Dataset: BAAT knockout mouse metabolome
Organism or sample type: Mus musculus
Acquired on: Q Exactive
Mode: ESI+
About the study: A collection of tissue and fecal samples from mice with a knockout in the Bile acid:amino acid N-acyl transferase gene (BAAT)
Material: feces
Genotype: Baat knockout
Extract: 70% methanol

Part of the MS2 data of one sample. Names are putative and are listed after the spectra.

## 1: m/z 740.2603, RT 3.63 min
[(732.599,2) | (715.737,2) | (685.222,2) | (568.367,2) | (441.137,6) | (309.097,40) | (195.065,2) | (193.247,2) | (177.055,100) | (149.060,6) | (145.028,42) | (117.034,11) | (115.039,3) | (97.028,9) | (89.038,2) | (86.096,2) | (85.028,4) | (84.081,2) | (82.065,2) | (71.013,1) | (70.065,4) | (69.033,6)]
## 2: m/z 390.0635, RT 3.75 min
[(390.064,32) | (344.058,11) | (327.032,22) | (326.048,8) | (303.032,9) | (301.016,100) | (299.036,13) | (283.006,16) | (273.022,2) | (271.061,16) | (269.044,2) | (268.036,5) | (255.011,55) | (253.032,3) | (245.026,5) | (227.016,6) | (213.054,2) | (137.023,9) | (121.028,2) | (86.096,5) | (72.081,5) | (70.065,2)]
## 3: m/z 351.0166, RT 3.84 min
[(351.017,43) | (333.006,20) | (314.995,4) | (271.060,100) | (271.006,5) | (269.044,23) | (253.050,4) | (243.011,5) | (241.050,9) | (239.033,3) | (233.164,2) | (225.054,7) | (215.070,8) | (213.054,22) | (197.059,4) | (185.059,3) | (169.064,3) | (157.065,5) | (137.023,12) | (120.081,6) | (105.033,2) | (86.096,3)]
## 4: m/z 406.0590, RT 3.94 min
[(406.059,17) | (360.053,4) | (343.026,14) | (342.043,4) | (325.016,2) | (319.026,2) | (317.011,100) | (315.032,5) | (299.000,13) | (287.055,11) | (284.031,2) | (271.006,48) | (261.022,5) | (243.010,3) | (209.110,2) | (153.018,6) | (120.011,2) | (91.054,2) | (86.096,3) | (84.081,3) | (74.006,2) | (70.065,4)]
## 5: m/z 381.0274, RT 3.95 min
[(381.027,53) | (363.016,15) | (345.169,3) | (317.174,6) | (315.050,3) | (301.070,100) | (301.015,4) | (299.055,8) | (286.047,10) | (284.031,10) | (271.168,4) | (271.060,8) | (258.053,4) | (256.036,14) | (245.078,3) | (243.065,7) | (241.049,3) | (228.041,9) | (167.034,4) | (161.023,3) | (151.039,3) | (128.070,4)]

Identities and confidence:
1 (740.2603): C30H46NO20+; most likely C30H42O20 as [M+NH4]+. No structure assigned. Likely class: Cinnamic acids and derivatives.
Candidates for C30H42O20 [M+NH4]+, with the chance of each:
COc1cc(C=CC(=O)OCC2OC(OC3C(O)COC(OC4COC(OC5COC(O)C(O)C5O)C(O)C4O)C3O)C(O)C2O)ccc1O, p=9%
COc1cc(C=CC(=O)OCC2OC(OC3C(O)COC(OC4COC(O)C(O)C4O)C3O)C(OC3OCC(O)C(O)C3O)C2O)ccc1O, p=7%
COc1cc(C=CC(=O)OCC2OC(OC3C(OC4OCC(O)C(O)C4O)COC(OC(CO)C(O)C(O)C=O)C3O)C(O)C2O)ccc1O, p=4%
not listed, p=80%
Peaks:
69.033 C4H5O+
97.028 C5H5O2+
117.034 C8H5O+
145.028 C9H5O2+
149.060 C9H9O2+
177.055 C10H9O3+
309.097 C15H17O7+
2 (390.0635): C18H16NO7S+; most likely C18H15NO7S as [M+H]+. No structure assigned.
Peaks:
137.023 C7H5O3+
227.016 C13H7O2S+
245.026 C13H9O3S+
271.061 C15H11O5+
299.036 C16H11O4S+ loss of C2H5NO3
301.016 C15H9O5S+ loss of C3H7NO2
303.032 C15H11O5S+ loss of C3H5NO2
326.048 C17H12NO4S+ loss of CH2O2 + H2O
327.032 C17H11O5S+ loss of CH5NO2
344.058 C17H14NO5S+ loss of CH2O2
390.064 C18H16NO7S+ (precursor)
3 (351.0166): Ion formula C15H11O8S+; adduct and structure open. Estimated probability 0.99.
Peaks:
137.023 C7H5O3+
157.065 C11H9O+
213.054 C13H9O3+
215.070 C13H11O3+
225.054 C14H9O3+
241.050 C14H9O4+
243.011 C13H7O3S+
269.044 C15H9O5+ loss of H2O3S
271.060 C15H11O5+ loss of SO3
333.006 C15H9O7S+ loss of H2O
351.017 C15H11O8S+ (precursor)
4 (406.0590): The ion is best explained as C18H16NO8S+.
Peaks:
153.018 C7H5O4+
261.022 C13H9O4S+
287.055 C15H11O6+
315.032 C16H11O5S+ loss of C2H5NO3
317.011 C15H9O6S+ loss of C3H7NO2
343.026 C17H11O6S+ loss of CH5NO2
360.053 C17H14NO6S+ loss of CH2O2
406.059 C18H16NO8S+ (precursor)
5 (381.0274): C16H13O9S+; most likely C16H12O9S as [M+H]+. No structure assigned. Estimated probability 0.96.
Candidates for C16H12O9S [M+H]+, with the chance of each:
COc1cc(O)c2c(=O)c(S(=O)(=O)O)c(-c3ccc(O)c(O)c3)oc2c1, p=17%
not listed, p=83%
Peaks:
167.034 C8H7O4+
243.065 C14H11O4+
256.036 C14H8O5+•
271.060 C15H11O5+
286.047 C15H10O6+•
299.055 C16H11O6+ loss of H2O3S
301.070 C16H13O6+ loss of SO3
363.016 C16H11O8S+ loss of H2O
381.027 C16H13O9S+ (precursor)
